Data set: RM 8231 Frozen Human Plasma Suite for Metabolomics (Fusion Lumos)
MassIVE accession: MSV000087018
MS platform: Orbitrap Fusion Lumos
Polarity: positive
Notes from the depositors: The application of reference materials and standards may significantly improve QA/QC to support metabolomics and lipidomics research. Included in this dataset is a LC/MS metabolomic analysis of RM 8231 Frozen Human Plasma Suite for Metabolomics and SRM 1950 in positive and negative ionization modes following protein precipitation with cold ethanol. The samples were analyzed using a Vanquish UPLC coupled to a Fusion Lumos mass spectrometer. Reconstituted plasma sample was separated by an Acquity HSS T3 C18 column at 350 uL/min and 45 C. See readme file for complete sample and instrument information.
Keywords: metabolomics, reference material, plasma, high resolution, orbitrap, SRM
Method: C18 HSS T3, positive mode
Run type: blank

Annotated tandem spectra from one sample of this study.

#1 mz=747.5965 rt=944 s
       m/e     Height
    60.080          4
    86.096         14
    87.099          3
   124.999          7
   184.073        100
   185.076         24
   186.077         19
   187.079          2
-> Not annotated.

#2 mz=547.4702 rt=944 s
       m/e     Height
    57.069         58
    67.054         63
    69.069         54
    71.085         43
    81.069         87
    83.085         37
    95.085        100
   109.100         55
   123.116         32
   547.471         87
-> C35H63O4+; most likely C35H64O5 as [M+H-H2O]+. No structure assigned. Class: Glycerolipids. (p = 0.94).
Peaks:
547.471 C35H63O4+ precursor
123.116 C9H15+
109.100 C8H13+
95.085 C7H11+
83.085 C6H11+
81.069 C6H9+
71.085 C5H11+
69.069 C5H9+
67.054 C5H7+
57.069 C4H9+

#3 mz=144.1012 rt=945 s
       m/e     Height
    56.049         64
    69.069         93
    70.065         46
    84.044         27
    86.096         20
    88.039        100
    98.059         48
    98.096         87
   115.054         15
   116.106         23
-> Ion formula C7H14NO2+; adduct and structure open. (p = 0.99).
Peaks:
116.106 C6H14NO+ (loss of CO)
98.096 C6H12N+ (loss of CH2O2)
98.059 C5H8NO+ (loss of C2H6O)
88.039 C3H6NO2+ (loss of C4H8)
86.096 C5H12N+ (loss of C2H2O2)
84.044 C4H6NO+ (loss of C3H8O)
70.065 C4H8N+ (loss of C3H6O2)
69.069 C5H9+ (loss of C2H5NO2)
56.049 C3H6N+ (loss of C4H8O2)

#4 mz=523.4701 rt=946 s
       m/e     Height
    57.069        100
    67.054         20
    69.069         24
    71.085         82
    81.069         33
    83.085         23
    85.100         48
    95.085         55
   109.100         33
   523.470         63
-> Ion formula C33H63O4+; adduct and structure open. Class: Glycerolipids. (p = 1.00).
Peaks:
523.470 C33H63O4+ precursor
109.100 C8H13+
95.085 C7H11+
85.100 C6H13+
83.085 C6H11+
81.069 C6H9+
71.085 C5H11+
69.069 C5H9+
67.054 C5H7+
57.069 C4H9+

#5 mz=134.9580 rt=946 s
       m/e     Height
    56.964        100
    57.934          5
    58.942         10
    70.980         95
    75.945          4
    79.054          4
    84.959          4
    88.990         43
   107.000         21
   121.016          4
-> No annotation.

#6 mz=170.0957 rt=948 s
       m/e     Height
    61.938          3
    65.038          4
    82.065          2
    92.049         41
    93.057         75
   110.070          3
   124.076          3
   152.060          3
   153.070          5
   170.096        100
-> Ion formula C12H12N+; adduct and structure open. Class: Benzene and substituted derivatives. (p = 1.00).
Peaks:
170.096 C12H12N+ precursor
153.070 C12H9+ (loss of NH3)
93.057 C6H7N+•
92.049 C6H6N+ (loss of C6H6)
65.038 C5H5+

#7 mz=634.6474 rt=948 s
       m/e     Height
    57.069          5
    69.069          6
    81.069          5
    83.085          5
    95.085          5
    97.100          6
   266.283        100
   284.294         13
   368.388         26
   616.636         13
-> Ion formula C42H84NO2+; adduct and structure open. (p = 1.00).
Peaks:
616.636 C42H82NO+ (loss of H2O)
266.283 C18H36N+
97.100 C7H13+
95.085 C7H11+
83.085 C6H11+
81.069 C6H9+
69.069 C5H9+
57.069 C4H9+

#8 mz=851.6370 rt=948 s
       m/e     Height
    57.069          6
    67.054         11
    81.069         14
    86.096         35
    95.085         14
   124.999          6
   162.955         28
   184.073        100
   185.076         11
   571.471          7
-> [M+K]+ of SM 42:2;O2, C47H93N2O6P. Another ion of the same compound would help confirm this. (p = 0.90).
Peaks:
162.955 C2H5KO4P+
95.085 C7H11+
86.096 C5H12N+
81.069 C6H9+
67.054 C5H7+
57.069 C4H9+

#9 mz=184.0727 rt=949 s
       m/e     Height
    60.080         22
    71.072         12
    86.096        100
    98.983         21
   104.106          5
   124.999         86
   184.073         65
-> Ion formula C5H15NO4P+; adduct and structure open. Possibly formed in the source. (p = 1.00).
Peaks:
184.073 C5H15NO4P+ precursor
124.999 C2H6O4P+ (loss of C3H9N)
104.106 C5H14NO+ (loss of HPO3)
98.983 H4O4P+ (loss of C5H11N)
86.096 C5H12N+ (loss of H3PO4)
60.080 C3H10N+

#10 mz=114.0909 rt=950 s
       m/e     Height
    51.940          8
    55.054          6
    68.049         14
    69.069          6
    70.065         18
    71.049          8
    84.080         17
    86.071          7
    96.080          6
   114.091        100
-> Ion formula C6H12NO+; adduct and structure open. (p = 1.00).
Peaks:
114.091 C6H12NO+ precursor
96.080 C6H10N+ (loss of H2O)
84.080 C5H10N+ (loss of CH2O)
71.049 C4H7O+ (loss of C2H5N)
70.065 C4H8N+ (loss of C2H4O)
69.069 C5H9+ (loss of CH3NO)
68.049 C4H6N+ (loss of C2H6O)
55.054 C4H7+ (loss of C2H5NO)

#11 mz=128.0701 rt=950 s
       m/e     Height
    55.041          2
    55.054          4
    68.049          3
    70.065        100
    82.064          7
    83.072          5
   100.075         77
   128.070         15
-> Ion formula C6H10NO2+; adduct and structure open. (p = 0.99).
Candidates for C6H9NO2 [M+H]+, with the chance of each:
5,6,7,7a-tetrahydro-3H-pyrrolo[1,2-c][1,3]oxazol-1-one, O=C1OCN2CCCC12 (0.21)
not listed (0.79)
Peaks:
128.070 C6H10NO2+ precursor
100.075 C5H10NO+ (loss of CO)
82.064 C5H8N+ (loss of CH2O2)
70.065 C4H8N+ (loss of C2H2O2)
55.054 C4H7+ (loss of C2H3NO2)

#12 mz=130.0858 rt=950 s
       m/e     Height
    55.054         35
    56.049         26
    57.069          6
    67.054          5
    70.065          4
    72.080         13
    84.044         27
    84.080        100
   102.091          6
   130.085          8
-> Ion formula C6H12NO2+; adduct and structure open. (p = 1.00).
Peaks:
130.085 C6H12NO2+ precursor
102.091 C5H12NO+ (loss of CO)
84.080 C5H10N+ (loss of CH2O2)
84.044 C4H6NO+ (loss of C2H6O)
72.080 C4H10N+ (loss of C2H2O2)
70.065 C4H8N+ (loss of C2H4O2)
67.054 C5H7+ (loss of CH5NO2)
57.069 C4H9+ (loss of C2H3NO2)
56.049 C3H6N+ (loss of C3H6O2)
55.054 C4H7+ (loss of C2H5NO2)

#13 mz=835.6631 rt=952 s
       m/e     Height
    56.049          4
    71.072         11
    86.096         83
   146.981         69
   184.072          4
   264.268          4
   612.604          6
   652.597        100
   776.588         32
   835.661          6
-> [M+Na]+ of SM 42:2;O2, C47H93N2O6P. (p = 0.94).
Peaks:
835.661 C47H93N2NaO6P+ precursor
776.588 C44H84NNaO6P+ (loss of C3H9N)
612.604 C42H78NO+
264.268 C18H34N+
146.981 C2H5NaO4P+
86.096 C5H12N+
56.049 C3H6N+

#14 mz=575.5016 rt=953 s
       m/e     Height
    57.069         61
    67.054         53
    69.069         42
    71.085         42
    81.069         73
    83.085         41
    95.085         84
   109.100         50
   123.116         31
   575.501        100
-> C37H67O4+; most likely C37H68O5 as [M+H-H2O]+. No structure assigned. Class: Glycerolipids. (p = 0.94).
Peaks:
575.501 C37H67O4+ precursor
123.116 C9H15+
109.100 C8H13+
95.085 C7H11+
83.085 C6H11+
81.069 C6H9+
71.085 C5H11+
69.069 C5H9+
67.054 C5H7+
57.069 C4H9+

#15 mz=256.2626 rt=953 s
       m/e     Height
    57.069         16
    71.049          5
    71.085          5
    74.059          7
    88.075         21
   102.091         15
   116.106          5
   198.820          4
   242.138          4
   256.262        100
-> Level 3: C16H33NO | [M+H]+ | Palmitamide or isomer | C(CCCCCCC)CCCCCCCC(N)=O Shorthand FA 16:0 amide. The spectrum does not place double bonds or branches. Class: Fatty Acyls.
Peaks:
256.262 C16H34NO+ precursor
116.106 C6H14NO+
102.091 C5H12NO+
88.075 C4H10NO+
74.059 C3H8NO+
71.085 C5H11+
71.049 C4H7O+
57.069 C4H9+

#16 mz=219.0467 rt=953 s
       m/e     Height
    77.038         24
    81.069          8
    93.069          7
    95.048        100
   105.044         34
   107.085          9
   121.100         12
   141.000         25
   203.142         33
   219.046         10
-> Diphenylsulfone, O=S(=O)(c1ccccc1)c1ccccc1; C12H10O2S, [M+H]+. No standard was run. Class: Benzene and substituted derivatives. (p = 0.94).
Candidates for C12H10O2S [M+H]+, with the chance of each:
Diphenylsulfone, O=S(=O)(c1ccccc1)c1ccccc1 (0.94)
not listed (0.06)
Peaks:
219.046 C12H11O2S+ precursor
141.000 C6H5O2S+ (loss of C6H6)
95.048 C6H7O+
77.038 C6H5+ phenyl

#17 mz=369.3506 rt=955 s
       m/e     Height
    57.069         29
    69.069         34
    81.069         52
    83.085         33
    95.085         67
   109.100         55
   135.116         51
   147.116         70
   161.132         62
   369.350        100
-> Ion formula C27H45+; adduct and structure open. Class: Steroids and steroid derivatives. (p = 1.00).
Peaks:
369.350 C27H45+ precursor
161.132 C12H17+
147.116 C11H15+
135.116 C10H15+
109.100 C8H13+
95.085 C7H11+
83.085 C6H11+
81.069 C6H9+
69.069 C5H9+
57.069 C4H9+

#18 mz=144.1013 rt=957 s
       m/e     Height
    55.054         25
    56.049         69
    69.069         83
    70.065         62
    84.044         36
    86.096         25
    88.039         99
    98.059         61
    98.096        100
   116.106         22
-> Ion formula C7H14NO2+; adduct and structure open. (p = 0.99).
Peaks:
116.106 C6H14NO+ (loss of CO)
98.096 C6H12N+ (loss of CH2O2)
98.059 C5H8NO+ (loss of C2H6O)
88.039 C3H6NO2+ (loss of C4H8)
86.096 C5H12N+ (loss of C2H2O2)
84.044 C4H6NO+ (loss of C3H8O)
70.065 C4H8N+ (loss of C3H6O2)
69.069 C5H9+ (loss of C2H5NO2)
56.049 C3H6N+ (loss of C4H8O2)
55.054 C4H7+ (loss of C3H7NO2)

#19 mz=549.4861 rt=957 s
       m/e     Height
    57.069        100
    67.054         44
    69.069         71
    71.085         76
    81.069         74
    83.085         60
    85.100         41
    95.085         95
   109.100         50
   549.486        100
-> Ion formula C35H65O4+; adduct and structure open. Class: Glycerolipids. (p = 1.00).
Peaks:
549.486 C35H65O4+ precursor
109.100 C8H13+
95.085 C7H11+
85.100 C6H13+
83.085 C6H11+
81.069 C6H9+
71.085 C5H11+
69.069 C5H9+
67.054 C5H7+
57.069 C4H9+

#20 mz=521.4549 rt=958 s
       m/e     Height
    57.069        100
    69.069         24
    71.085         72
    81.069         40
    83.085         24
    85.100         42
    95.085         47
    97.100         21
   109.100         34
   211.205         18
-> Ion formula C33H61O4+; adduct and structure open. Class: Glycerolipids. (p = 1.00).
Peaks:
211.205 C14H27O+
109.100 C8H13+
97.100 C7H13+
95.085 C7H11+
85.100 C6H13+
83.085 C6H11+
81.069 C6H9+
71.085 C5H11+
69.069 C5H9+
57.069 C4H9+

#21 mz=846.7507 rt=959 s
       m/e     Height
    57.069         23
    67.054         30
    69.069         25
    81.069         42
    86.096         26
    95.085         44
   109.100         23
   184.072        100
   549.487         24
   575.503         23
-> Level 4: C53H100NO6+.
Peaks:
184.072 C9H12O4+•
109.100 C8H13+
95.085 C7H11+
86.096 C5H12N+
81.069 C6H9+
69.069 C5H9+
67.054 C5H7+
57.069 C4H9+

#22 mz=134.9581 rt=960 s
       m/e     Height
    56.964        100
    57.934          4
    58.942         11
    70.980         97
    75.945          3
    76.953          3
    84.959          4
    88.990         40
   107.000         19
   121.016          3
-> Not annotated.

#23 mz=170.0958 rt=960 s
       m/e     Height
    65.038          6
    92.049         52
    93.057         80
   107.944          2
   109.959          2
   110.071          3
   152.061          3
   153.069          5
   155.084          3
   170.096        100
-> Ion formula C12H12N+; adduct and structure open. Class: Benzene and substituted derivatives. (p = 1.00).
Peaks:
170.096 C12H12N+ precursor
153.069 C12H9+ (loss of NH3)
93.057 C6H7N+•
92.049 C6H6N+ (loss of C6H6)
65.038 C5H5+

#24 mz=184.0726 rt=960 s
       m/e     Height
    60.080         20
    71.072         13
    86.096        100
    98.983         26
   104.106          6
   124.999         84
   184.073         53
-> Ion formula C5H15NO4P+; adduct and structure open. Possibly formed in the source. (p = 1.00).
Peaks:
184.073 C5H15NO4P+ precursor
124.999 C2H6O4P+ (loss of C3H9N)
104.106 C5H14NO+ (loss of HPO3)
98.983 H4O4P+ (loss of C5H11N)
86.096 C5H12N+ (loss of H3PO4)
60.080 C3H10N+

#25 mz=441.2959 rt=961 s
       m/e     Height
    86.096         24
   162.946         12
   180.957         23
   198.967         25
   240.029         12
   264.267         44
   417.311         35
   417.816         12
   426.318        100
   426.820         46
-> No confident match or formula.

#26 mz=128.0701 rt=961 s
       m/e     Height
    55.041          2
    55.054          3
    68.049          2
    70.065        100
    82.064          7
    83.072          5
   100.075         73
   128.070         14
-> Ion formula C6H10NO2+; adduct and structure open. (p = 0.99).
Candidates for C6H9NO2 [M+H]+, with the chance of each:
5,6,7,7a-tetrahydro-3H-pyrrolo[1,2-c][1,3]oxazol-1-one, O=C1OCN2CCCC12 (0.21)
not listed (0.79)
Peaks:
128.070 C6H10NO2+ precursor
100.075 C5H10NO+ (loss of CO)
82.064 C5H8N+ (loss of CH2O2)
70.065 C4H8N+ (loss of C2H2O2)

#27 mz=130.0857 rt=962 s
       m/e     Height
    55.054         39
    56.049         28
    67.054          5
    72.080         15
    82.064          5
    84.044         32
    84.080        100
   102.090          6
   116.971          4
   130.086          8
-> Ion formula C6H12NO2+; adduct and structure open. (p = 1.00).
Peaks:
130.086 C6H12NO2+ precursor
102.090 C5H12NO+ (loss of CO)
84.080 C5H10N+ (loss of CH2O2)
84.044 C4H6NO+ (loss of C2H6O)
82.064 C5H8N+ (loss of CH4O2)
72.080 C4H10N+ (loss of C2H2O2)
67.054 C5H7+ (loss of CH5NO2)
56.049 C3H6N+ (loss of C3H6O2)
55.054 C4H7+ (loss of C2H5NO2)

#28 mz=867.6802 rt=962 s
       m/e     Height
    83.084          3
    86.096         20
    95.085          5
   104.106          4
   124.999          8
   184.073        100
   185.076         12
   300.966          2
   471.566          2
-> Unassigned.

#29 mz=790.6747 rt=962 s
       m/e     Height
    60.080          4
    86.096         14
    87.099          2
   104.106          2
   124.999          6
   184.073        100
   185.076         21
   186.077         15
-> Unassigned.

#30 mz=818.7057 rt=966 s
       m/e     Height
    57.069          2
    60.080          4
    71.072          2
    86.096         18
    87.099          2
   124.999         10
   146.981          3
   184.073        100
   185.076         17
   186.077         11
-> No annotation.

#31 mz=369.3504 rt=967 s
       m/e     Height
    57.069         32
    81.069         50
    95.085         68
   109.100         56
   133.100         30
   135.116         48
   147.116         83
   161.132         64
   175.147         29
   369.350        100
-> Ion formula C27H45+; adduct and structure open. Class: Steroids and steroid derivatives. (p = 1.00).
Peaks:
369.350 C27H45+ precursor
175.147 C13H19+
161.132 C12H17+
147.116 C11H15+
135.116 C10H15+
133.100 C10H13+
109.100 C8H13+
95.085 C7H11+
81.069 C6H9+
57.069 C4H9+

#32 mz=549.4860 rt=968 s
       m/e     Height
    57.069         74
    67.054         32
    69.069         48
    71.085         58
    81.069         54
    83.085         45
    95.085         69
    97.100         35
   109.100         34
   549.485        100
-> Ion formula C35H65O4+; adduct and structure open. Class: Glycerolipids. (p = 1.00).
Peaks:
549.485 C35H65O4+ precursor
109.100 C8H13+
97.100 C7H13+
95.085 C7H11+
83.085 C6H11+
81.069 C6H9+
71.085 C5H11+
69.069 C5H9+
67.054 C5H7+
57.069 C4H9+

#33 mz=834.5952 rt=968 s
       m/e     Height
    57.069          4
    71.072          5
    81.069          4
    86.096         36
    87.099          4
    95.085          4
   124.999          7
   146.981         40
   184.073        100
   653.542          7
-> [M+H]+ of PC 40:6, C48H84NO8P. (p = 0.96).
Peaks:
653.542 C36H78O7P+
184.073 C5H15NO4P+
124.999 C2H6O4P+
86.096 C5H12N+

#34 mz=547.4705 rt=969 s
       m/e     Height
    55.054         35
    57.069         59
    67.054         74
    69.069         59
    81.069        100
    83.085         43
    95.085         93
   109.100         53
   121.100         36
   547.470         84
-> C35H63O4+; most likely C35H64O5 as [M+H-H2O]+. No structure assigned. Class: Glycerolipids. (p = 0.94).
Peaks:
547.470 C35H63O4+ precursor
121.100 C9H13+
109.100 C8H13+
95.085 C7H11+
83.085 C6H11+
81.069 C6H9+
69.069 C5H9+
67.054 C5H7+
57.069 C4H9+
55.054 C4H7+

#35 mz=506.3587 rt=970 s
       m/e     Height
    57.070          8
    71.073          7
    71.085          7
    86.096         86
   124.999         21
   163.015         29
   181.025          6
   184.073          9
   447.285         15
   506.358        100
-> Ion formula C26H53NO6P+; adduct and structure open. Class: Glycerophospholipids. (p = 1.00).
Peaks:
506.358 C26H53NO6P+ precursor
447.285 C23H44O6P+ (loss of C3H9N)
184.073 C5H15NO4P+
181.025 C5H10O5P+
163.015 C5H8O4P+
124.999 C2H6O4P+
86.096 C5H12N+
71.085 C5H11+
57.070 C4H9+

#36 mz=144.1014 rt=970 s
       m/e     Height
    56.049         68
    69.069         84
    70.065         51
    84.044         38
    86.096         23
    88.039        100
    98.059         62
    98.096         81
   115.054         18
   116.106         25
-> Ion formula C7H14NO2+; adduct and structure open. (p = 0.99).
Peaks:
116.106 C6H14NO+ (loss of CO)
98.096 C6H12N+ (loss of CH2O2)
98.059 C5H8NO+ (loss of C2H6O)
88.039 C3H6NO2+ (loss of C4H8)
86.096 C5H12N+ (loss of C2H2O2)
84.044 C4H6NO+ (loss of C3H8O)
70.065 C4H8N+ (loss of C3H6O2)
69.069 C5H9+ (loss of C2H5NO2)
56.049 C3H6N+ (loss of C4H8O2)

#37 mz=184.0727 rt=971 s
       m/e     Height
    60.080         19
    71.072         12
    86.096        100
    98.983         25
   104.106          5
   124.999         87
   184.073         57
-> Ion formula C5H15NO4P+; adduct and structure open. Possibly formed in the source. (p = 1.00).
Peaks:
184.073 C5H15NO4P+ precursor
124.999 C2H6O4P+ (loss of C3H9N)
104.106 C5H14NO+ (loss of HPO3)
98.983 H4O4P+ (loss of C5H11N)
86.096 C5H12N+ (loss of H3PO4)
60.080 C3H10N+

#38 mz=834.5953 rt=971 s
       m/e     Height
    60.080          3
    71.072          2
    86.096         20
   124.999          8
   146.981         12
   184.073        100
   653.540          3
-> [M+H]+ of PC 40:6, C48H84NO8P. (p = 0.98).
Peaks:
184.073 C5H15NO4P+
124.999 C2H6O4P+
86.096 C5H12N+
